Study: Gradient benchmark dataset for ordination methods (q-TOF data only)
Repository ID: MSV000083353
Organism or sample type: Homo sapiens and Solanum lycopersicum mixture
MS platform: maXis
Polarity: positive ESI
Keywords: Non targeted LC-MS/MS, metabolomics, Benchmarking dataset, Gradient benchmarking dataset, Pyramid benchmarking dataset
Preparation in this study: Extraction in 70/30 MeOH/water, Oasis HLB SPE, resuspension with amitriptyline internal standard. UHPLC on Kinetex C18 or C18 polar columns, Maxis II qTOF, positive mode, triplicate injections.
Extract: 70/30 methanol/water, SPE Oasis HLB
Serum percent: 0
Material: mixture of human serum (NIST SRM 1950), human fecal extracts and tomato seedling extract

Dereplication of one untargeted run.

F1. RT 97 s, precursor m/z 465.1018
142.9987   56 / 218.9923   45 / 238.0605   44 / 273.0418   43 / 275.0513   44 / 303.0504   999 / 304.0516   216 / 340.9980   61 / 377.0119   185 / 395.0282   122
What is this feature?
Composition C21H21O12+; not identified further. Estimated probability 0.97.

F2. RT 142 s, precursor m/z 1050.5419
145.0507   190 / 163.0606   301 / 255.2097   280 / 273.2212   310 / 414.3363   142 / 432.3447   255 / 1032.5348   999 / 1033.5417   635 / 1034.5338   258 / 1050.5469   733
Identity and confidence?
Peaks explained: 1032.5348 C50H82NO21+, 273.2212 C19H29O+, 255.2097 C19H27+, 163.0606 C6H11O5+. Likely formula C50H83NO22 ([M+H]+, ion C50H84NO22+). Estimated probability 0.97.
Chance of each structure for C50H83NO22 [M+H]+: Lycoperoside H, CC1CNC2C(C)C3C(CC4C5CCC6CC(OC7OC(CO)C(OC8OC(CO)C(O)C(OC9OCC(O)C(O)C9O)C8OC8OC(CO)C(O)C(O)C8O)C(O)C7O)CCC6(C)C5CCC43C)OC2(O)C1: 18% | CC1CNC2(OC3CC4C5CCC6CC(OC7OC(CO)C(OC8OC(CO)C(O)C(OC9OCC(O)C(O)C9O)C8OC8OC(CO)C(O)C(O)C8O)C(O)C7O)CCC6(C)C5CCC4(C)C3C2C)C(O)C1 (in silico): 15% | not listed: 67%

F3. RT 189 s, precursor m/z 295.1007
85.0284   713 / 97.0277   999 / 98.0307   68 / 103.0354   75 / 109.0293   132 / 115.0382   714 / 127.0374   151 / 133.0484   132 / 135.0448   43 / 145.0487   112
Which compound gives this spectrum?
Main product ions: 133.0484 C5H9O4+, 115.0382 C5H7O3+, 97.0277 C5H5O2+, 85.0284 C4H5O2+. Composition C11H19O9+; not identified further. Estimated probability 1.00.
Chance of each structure for C11H20O10 [M+H-H2O]+: Vicianose, OC1COC(OCC2OC(O)C(O)C(O)C2O)C(O)C1O: 15% | O=CC(O)C(O)C(O)COC1OC(CO)C(O)C(O)C1O: 3% | not listed: 82%

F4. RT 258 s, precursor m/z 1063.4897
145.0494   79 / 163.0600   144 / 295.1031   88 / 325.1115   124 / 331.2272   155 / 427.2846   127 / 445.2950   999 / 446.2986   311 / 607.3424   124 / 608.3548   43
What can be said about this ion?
Peaks explained: 445.2950 C27H41O5+, 331.2272 C21H31O3+, 163.0600 C6H11O5+. Likely formula C50H78O24 ([M+H]+, ion C50H79O24+). Estimated probability 0.97.
Chance of each structure for C50H78O24 [M+H]+: CC1CCC2(OC1)OC1CC3C4CCC5CC(OC6OC(CO)C(OC7OC(CO)C(O)C(OC8OCC(O)C(O)C8O)C7OC7OC(CO)C(O)C(O)C7O)C(O)C6O)C(O)CC5(C)C4=CC(=O)C3(C)C1C2C: 30% | not listed: 70%

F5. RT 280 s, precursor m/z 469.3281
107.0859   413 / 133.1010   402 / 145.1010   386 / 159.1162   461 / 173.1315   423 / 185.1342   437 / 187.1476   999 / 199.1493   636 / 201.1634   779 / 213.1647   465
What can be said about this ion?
Fragment formulas: 201.1634 C15H21+, 187.1476 C14H19+, 159.1162 C12H15+. Composition C30H45O4+; not identified further. Class: Prenol lipids. Estimated probability 1.00.

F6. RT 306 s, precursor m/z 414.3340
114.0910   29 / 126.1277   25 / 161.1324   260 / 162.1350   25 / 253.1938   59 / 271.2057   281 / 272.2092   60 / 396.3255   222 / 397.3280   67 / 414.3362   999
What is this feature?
Assigned ions: 396.3255 C27H42NO+, 271.2057 C19H27O+, 253.1938 C19H25+, 161.1324 C12H17+, 126.1277 C8H16N+, 114.0910 C6H12NO+. Composition C27H44NO2+; not identified further. Possibly formed in the source. Estimated probability 1.00.

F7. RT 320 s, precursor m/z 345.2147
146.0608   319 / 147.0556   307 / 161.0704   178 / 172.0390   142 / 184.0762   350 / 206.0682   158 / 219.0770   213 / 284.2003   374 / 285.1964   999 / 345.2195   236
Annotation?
Assigned ions: 285.1964 C18H25N2O+, 284.2003 C19H26NO+, 219.0770 C11H11N2O3+, 184.0762 C12H10NO+, 147.0556 C8H7N2O+, 146.0608 C9H8NO+. Level 4: C20H28N2O3 | [M+H]+.

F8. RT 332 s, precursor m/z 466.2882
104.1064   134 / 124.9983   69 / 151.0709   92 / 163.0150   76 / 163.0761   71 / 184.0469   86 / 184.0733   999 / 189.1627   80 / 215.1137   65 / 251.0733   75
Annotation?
Fragment formulas: 184.0733 C5H15NO4P+, 104.1064 C5H14NO+. Lipid: LPC 14:1 (C22H44NO7P, [M+H]+). The chain is known only by its carbons and double bonds.

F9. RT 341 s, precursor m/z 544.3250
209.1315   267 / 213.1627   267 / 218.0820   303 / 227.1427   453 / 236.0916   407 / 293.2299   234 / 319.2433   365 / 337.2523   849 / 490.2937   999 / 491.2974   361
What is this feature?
Likely formula C31H45NO7 ([M+H]+, ion C31H46NO7+). Estimated probability 0.95.
Chance of each structure for C31H45NO7 [M+H]+: CC(CCC(=O)Nc1ccc(O)c(C(=O)O)c1)C1CCC2C3C(O)CC4CC(O)CCC4(C)C3CC(O)C12C (in silico): 19% | not listed: 81%

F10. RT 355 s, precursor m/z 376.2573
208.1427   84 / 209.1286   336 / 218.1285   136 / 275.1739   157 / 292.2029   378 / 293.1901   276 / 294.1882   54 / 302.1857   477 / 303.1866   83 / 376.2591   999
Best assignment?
Fragments: 302.1857 C17H24N3O2+, 275.1739 C16H23N2O2+, 218.1285 C12H16N3O+, 209.1286 C11H17N2O2+. Composition C21H34N3O3+; not identified further. Class: Benzene and substituted derivatives. Estimated probability 0.94.

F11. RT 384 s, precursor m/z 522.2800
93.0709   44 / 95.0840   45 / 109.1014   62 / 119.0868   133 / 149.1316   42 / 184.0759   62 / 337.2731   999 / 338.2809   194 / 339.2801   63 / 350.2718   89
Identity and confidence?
Fragment formulas: 338.2809 C17H41NO3P+, 337.2731 C21H37O3+, 184.0759 C12H10NO+, 109.1014 C8H13+. Lipid LPS 18:2 (C24H44NO9P, [M+H]+); chains and positions are not fixed. Estimated probability 0.92.

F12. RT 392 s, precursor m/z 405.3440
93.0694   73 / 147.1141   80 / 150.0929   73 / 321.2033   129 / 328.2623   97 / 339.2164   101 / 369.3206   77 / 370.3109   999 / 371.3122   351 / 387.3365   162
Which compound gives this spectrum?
Fragments: 387.3365 C25H43N2O+, 370.3109 C25H40NO+, 328.2623 C22H34NO+, 93.0694 C7H9+. Composition C25H45N2O2+; not identified further. Estimated probability 0.97.

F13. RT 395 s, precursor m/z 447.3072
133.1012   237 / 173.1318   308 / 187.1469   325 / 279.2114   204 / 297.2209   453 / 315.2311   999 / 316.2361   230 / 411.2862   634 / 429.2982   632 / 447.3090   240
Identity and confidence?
Fragment formulas: 429.2982 C27H41O4+, 315.2311 C21H31O2+, 297.2209 C21H29O+. Likely formula C27H42O5 ([M+H]+, ion C27H43O5+). Estimated probability 0.92.
Chance of each structure for C27H42O5 [M+H]+: CC1CCC2(OC1)OC1CC3C4CCC5CC(O)C(O)CC5(C)C4CC(=O)C3(C)C1C2C: 25% | CC1CCC2(OC1)OC1CC3C4CCC5CC(O)CCC5(C)C4CC(=O)C3(C)C1(O)C2C: 12% | CC1CCC2(OC1)OC1(O)CC3C4CCC5CC(O)CCC5(C)C4CC(=O)C3(C)C1C2C: 4% | not listed: 59%

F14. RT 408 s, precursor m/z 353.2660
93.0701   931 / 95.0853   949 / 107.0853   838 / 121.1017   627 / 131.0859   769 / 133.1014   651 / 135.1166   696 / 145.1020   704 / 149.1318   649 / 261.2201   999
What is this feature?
Assigned ions: 261.2201 C18H29O+, 135.1166 C10H15+, 131.0859 C10H11+, 107.0853 C8H11+, 95.0853 C7H11+, 93.0701 C7H9+. Lipid MG 18:3 (C21H36O4, [M+H]+); chains and positions are not fixed. Estimated probability 0.90.

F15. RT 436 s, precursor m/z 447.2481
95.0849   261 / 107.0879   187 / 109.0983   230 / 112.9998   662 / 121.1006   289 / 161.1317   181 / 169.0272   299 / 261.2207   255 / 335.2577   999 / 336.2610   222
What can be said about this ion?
Main product ions: 335.2577 C21H35O3+, 261.2207 C18H29O+, 161.1317 C12H17+, 121.1006 C9H13+, 112.9998 CH6O4P+, 95.0849 C7H11+. Likely formula C22H39O7P ([M+H]+, ion C22H40O7P+). Estimated probability 0.95.
Chance of each structure for C22H39O7P [M+H]+: CCC=CCC=CCC=CCCCCCCCC(=O)OCC(O)COP(=O)(O)OC (in silico): 11% | CCC=CCC=CCC=CCCCCCCCC(=O)OC(CO)COP(=O)(O)OC (in silico): 4% | not listed: 85%

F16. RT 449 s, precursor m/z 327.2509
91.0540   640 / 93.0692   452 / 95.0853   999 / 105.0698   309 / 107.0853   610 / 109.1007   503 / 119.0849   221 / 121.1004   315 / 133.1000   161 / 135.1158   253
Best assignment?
Fragment formulas: 109.1007 C8H13+, 107.0853 C8H11+, 95.0853 C7H11+, 91.0540 C7H7+. Likely formula C19H34O4 ([M+H]+, ion C19H35O4+). Estimated probability 0.79.
Chance of each structure for C19H34O4 [M+H]+: Avocadyne Acetate, C#CCCCCCCCCCCCC(O)CC(O)COC(C)=O: 30% | 1,2-dihydroxyheptadec-16-yn-4-yl acetate, C#CCCCCCCCCCCCC(CC(O)CO)OC(C)=O: 5% | not listed: 65%

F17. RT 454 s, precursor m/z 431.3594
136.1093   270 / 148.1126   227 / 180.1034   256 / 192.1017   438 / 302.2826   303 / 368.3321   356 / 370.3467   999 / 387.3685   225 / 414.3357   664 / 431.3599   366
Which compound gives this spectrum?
Peaks explained: 414.3357 C27H44NO2+, 370.3467 C26H44N+, 368.3321 C26H42N+, 302.2826 C21H36N+, 192.1017 C11H14NO2+, 148.1126 C10H14N+. Composition C27H47N2O2+; not identified further. Estimated probability 0.95.

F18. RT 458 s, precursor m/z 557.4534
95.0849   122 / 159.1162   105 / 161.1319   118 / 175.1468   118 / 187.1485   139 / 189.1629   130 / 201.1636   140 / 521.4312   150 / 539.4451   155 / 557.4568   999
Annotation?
Main product ions: 539.4451 C36H59O3+, 201.1636 C15H21+. Composition C36H61O4+; not identified further. Estimated probability 0.95.

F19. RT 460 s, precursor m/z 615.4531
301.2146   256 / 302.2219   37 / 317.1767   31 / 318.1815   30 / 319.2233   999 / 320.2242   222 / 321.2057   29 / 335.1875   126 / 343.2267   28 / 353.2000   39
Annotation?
Composition C36H64NaO6+; not identified further. Estimated probability 0.96.

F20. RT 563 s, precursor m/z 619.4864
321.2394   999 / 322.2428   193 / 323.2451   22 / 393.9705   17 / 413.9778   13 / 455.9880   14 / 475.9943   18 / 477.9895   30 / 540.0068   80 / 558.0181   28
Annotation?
Composition C36H68NaO6+; not identified further. Estimated probability 0.90.
